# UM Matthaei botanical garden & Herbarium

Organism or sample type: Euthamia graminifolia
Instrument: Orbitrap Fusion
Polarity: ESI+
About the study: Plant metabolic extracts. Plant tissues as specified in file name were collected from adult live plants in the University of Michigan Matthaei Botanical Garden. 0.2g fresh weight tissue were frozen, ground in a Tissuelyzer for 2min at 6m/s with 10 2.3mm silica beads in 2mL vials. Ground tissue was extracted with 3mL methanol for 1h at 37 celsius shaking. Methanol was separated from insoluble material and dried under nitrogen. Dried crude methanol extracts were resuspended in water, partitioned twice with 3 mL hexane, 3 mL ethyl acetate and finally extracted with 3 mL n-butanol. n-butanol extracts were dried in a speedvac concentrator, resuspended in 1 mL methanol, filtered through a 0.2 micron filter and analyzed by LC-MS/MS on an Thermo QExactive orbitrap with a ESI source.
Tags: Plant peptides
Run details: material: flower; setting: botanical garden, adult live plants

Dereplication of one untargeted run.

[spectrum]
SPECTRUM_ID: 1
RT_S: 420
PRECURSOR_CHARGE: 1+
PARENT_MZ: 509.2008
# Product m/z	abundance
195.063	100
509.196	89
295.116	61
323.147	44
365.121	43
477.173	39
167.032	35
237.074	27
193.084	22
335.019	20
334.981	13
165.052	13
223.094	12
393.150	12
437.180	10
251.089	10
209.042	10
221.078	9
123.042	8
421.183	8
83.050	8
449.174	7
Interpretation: Unknown.

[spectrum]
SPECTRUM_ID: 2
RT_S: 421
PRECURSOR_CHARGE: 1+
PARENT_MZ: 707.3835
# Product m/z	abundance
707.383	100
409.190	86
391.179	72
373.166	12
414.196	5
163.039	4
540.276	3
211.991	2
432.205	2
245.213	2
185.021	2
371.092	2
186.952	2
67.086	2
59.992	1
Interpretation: No annotation.

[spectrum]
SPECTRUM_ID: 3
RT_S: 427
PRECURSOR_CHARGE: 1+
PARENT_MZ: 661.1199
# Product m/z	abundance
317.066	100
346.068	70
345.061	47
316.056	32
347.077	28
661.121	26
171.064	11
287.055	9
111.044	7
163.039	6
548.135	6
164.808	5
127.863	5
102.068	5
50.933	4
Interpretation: No annotation.
